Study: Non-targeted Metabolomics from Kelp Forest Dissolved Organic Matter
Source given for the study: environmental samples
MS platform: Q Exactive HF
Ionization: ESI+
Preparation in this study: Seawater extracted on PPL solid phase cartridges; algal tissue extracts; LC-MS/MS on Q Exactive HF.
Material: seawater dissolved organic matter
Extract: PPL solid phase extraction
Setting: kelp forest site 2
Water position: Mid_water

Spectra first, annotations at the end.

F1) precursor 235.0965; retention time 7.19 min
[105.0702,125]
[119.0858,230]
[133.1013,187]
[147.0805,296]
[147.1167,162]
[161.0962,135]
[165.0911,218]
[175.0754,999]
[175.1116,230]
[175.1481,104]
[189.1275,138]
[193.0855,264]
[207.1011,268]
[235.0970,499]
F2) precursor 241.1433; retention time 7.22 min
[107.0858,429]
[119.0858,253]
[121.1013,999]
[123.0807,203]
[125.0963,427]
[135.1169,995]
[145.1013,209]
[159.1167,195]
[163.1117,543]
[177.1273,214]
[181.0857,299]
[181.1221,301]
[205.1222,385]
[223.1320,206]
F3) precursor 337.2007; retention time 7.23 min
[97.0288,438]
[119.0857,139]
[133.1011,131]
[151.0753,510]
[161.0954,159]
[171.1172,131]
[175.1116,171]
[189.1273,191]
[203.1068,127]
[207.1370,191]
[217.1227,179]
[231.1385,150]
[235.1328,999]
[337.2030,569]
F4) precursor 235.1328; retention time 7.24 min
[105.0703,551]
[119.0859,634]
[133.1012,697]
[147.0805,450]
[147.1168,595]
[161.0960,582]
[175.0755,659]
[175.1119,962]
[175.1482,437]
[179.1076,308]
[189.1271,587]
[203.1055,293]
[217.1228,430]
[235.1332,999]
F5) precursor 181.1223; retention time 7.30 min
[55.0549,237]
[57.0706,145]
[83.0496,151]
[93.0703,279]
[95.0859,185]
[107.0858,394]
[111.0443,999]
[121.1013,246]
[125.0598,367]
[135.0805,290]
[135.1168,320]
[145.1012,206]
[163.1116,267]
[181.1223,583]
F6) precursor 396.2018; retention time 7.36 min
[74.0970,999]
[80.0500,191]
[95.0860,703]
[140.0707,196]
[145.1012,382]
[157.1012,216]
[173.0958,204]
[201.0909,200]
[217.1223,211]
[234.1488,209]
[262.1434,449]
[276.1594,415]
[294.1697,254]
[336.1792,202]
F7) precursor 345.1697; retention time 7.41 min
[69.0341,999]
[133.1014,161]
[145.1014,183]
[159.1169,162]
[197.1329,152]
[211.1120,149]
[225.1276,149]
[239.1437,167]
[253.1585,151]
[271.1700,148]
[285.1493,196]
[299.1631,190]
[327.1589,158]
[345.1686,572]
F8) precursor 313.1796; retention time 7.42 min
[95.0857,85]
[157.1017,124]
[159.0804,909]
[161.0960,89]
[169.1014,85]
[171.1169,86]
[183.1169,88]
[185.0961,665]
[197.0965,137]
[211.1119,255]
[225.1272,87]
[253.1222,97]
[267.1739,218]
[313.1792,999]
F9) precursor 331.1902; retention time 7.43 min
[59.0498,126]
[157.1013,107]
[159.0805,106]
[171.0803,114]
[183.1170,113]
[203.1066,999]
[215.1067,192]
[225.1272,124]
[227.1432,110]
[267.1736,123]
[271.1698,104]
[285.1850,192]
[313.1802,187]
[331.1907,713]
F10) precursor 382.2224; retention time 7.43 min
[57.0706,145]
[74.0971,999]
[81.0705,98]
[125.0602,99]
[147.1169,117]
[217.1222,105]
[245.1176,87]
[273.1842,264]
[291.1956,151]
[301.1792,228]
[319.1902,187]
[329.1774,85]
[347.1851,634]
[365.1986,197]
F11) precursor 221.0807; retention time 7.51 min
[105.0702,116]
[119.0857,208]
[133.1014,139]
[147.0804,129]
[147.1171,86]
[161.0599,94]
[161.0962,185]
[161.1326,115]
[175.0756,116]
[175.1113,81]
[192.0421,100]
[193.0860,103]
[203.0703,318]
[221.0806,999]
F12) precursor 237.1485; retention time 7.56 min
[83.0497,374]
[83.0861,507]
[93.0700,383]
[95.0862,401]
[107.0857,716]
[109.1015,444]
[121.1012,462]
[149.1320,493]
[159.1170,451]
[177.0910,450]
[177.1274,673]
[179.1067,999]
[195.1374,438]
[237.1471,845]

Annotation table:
F1 (235.0965): The ion is C13H15O4+.
Annotated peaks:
- 235.0970 precursor
- 193.0855 C11H13O3+ (C2H2O lost)
- 175.0754 C11H11O2+ (C2H4O2 lost)
- 165.0911 C10H13O2+ (C3H2O2 lost)
- 161.0962 C11H13O+ (C2H2O3 lost)
- 147.1167 C11H15+ (C2O4 lost)
- 147.0805 C10H11O+ (C3H4O3 lost)
- 133.1013 C10H13+
- 119.0858 C9H11+
- 105.0702 C8H9+
F2 (241.1433): Likely formula C13H20O4 ([M+H]+, ion C13H21O4+).
Annotated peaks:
- 205.1222 C13H17O2+ (2 H2O lost)
- 181.1221 C11H17O2+ (C2H4O2 lost)
- 181.0857 C10H13O3+ (C3H8O lost)
- 177.1273 C12H17O+ (CH2O2 + H2O lost)
- 163.1117 C11H15O+ (C2H6O3 lost)
- 159.1167 C12H15+ (CH6O4 lost)
- 145.1013 C11H13+ (C2H8O4 lost)
- 135.1169 C10H15+
- 125.0963 C8H13O+
- 123.0807 C8H11O+
- 121.1013 C9H13+
- 119.0858 C9H11+
- 107.0858 C8H11+
F3 (337.2007): The ion is C19H29O5+. Estimated probability 0.99.
Annotated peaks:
- 337.2030 precursor
- 235.1328 C14H19O3+
- 231.1385 C15H19O2+
- 217.1227 C14H17O2+
- 203.1068 C13H15O2+
- 189.1273 C13H17O+
- 175.1116 C12H15O+
- 171.1172 C13H15+
- 151.0753 C9H11O2+
- 133.1011 C10H13+
- 119.0857 C9H11+
- 97.0288 C5H5O2+
F4 (235.1328): The ion is C14H19O3+.
Annotated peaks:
- 235.1332 precursor
- 217.1228 C14H17O2+ (H2O lost)
- 189.1271 C13H17O+ (CH2O2 lost)
- 179.1076 C11H15O2+ (C3H4O lost)
- 175.1119 C12H15O+ (C2H4O2 lost)
- 175.0755 C11H11O2+ (C3H8O lost)
- 161.0960 C11H13O+ (C3H6O2 lost)
- 147.1168 C11H15+ (C3H4O3 lost)
- 147.0805 C10H11O+ (C4H8O2 lost)
- 133.1012 C10H13+
- 119.0859 C9H11+
- 105.0703 C8H9+
F5 (181.1223): Likely formula C11H16O2 ([M+H]+, ion C11H17O2+). Estimated probability 0.85.
Annotated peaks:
- 181.1223 precursor
- 163.1116 C11H15O+ (H2O lost)
- 145.1012 C11H13+ (2 H2O lost)
- 135.1168 C10H15+ (CH2O2 lost)
- 135.0805 C9H11O+ (C2H6O lost)
- 125.0598 C7H9O2+ (C4H8 lost)
- 121.1013 C9H13+ (C2H4O2 lost)
- 111.0443 C6H7O2+ (C5H10 lost)
- 107.0858 C8H11+ (C3H6O2 lost)
- 95.0859 C7H11+ (C4H6O2 lost)
- 93.0703 C7H9+ (C4H8O2 lost)
- 83.0496 C5H7O+ (C6H10O lost)
- 57.0706 C4H9+
- 55.0549 C4H7+
F6 (396.2018): The ion is C20H30NO7+. Class: Carboxylic acids and derivatives.
Annotated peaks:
- 276.1594 C16H22NO3+
- 234.1488 C14H20NO2+
- 217.1223 C14H17O2+
- 201.0909 C13H13O2+
- 173.0958 C12H13O+
- 157.1012 C12H13+
- 145.1012 C11H13+
- 140.0707 C7H10NO2+
- 95.0860 C7H11+
- 80.0500 C5H6N+
- 74.0970 C4H12N+
F7 (345.1697): The ion is C20H25O5+. Estimated probability 1.00.
Annotated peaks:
- 345.1686 precursor
- 285.1493 C18H21O3+ (C2H4O2 lost)
- 271.1700 C18H23O2+ (C2H2O3 lost)
- 253.1585 C18H21O+ (C2H4O4 lost)
- 239.1437 C17H19O+
- 225.1276 C16H17O+
- 211.1120 C15H15O+
- 197.1329 C15H17+
- 159.1169 C12H15+
- 145.1014 C11H13+
- 133.1014 C10H13+
- 69.0341 C4H5O+
F8 (313.1796): The ion is C20H25O3+. Class: Prenol lipids. Estimated probability 1.00.
Annotated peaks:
- 313.1792 precursor
- 253.1222 C17H17O2+ (C3H8O lost)
- 225.1272 C16H17O+ (C4H8O2 lost)
- 211.1119 C15H15O+
- 197.0965 C14H13O+
- 185.0961 C13H13O+
- 183.1169 C14H15+
- 171.1169 C13H15+
- 169.1014 C13H13+
- 161.0960 C11H13O+
- 159.0804 C11H11O+
- 157.1017 C12H13+
- 95.0857 C7H11+
F9 (331.1902): The ion is C20H27O4+. Estimated probability 0.99.
Ranked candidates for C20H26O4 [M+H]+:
- 15-Hydroxy-7-oxodehydroabietic acid, CC(C)(O)c1ccc2c(c1)C(=O)CC1C(C)(C(=O)O)CCCC21C: 0.32
- not listed: 0.68
Annotated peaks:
- 331.1907 precursor
- 313.1802 C20H25O3+ (H2O lost)
- 285.1850 C19H25O2+ (CH2O2 lost)
- 271.1698 C18H23O2+ (C2H4O2 lost)
- 227.1432 C16H19O+
- 225.1272 C16H17O+
- 215.1067 C14H15O2+
- 203.1066 C13H15O2+
- 183.1170 C14H15+
- 171.0803 C12H11O+
- 159.0805 C11H11O+
- 157.1013 C12H13+
- 59.0498 C3H7O+
F10 (382.2224): The ion is C20H32NO6+. Estimated probability 1.00.
Annotated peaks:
- 291.1956 C18H27O3+ (C2H5NO3 lost)
- 217.1222 C14H17O2+
- 147.1169 C11H15+
- 125.0602 C7H9O2+
- 81.0705 C6H9+
- 57.0706 C4H9+
F11 (221.0807): The ion is C12H13O4+.
Annotated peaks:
- 221.0806 precursor
- 203.0703 C12H11O3+ (H2O lost)
- 193.0860 C11H13O3+ (CO lost)
- 192.0421 C10H8O4+•
- 175.0756 C11H11O2+ (CH2O2 lost)
- 161.0599 C10H9O2+ (C2H4O2 lost)
- 147.0804 C10H11O+ (C2H2O3 lost)
- 133.1014 C10H13+ (C2O4 lost)
- 119.0857 C9H11+
- 105.0702 C8H9+
F12 (237.1485): Level 3: related to the [M+H-H2O]+ ion of Walleminone, C=C1CC(O)C(O)C(C)C(=O)CC2C1CC2(C)C, with +O -CH2 (+1.9793 Da). Ion formula C14H21O3+. Treat the relationship as a lead only.
Annotated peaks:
- 237.1471 precursor
- 179.1067 C11H15O2+ (C3H6O lost)
- 177.1274 C12H17O+ (C2H4O2 lost)
- 177.0910 C11H13O2+ (C3H8O lost)
- 159.1170 C12H15+ (C2H6O3 lost)
- 121.1012 C9H13+
- 109.1015 C8H13+
- 107.0857 C8H11+
- 95.0862 C7H11+
- 93.0700 C7H9+
- 83.0861 C6H11+
- 83.0497 C5H7O+
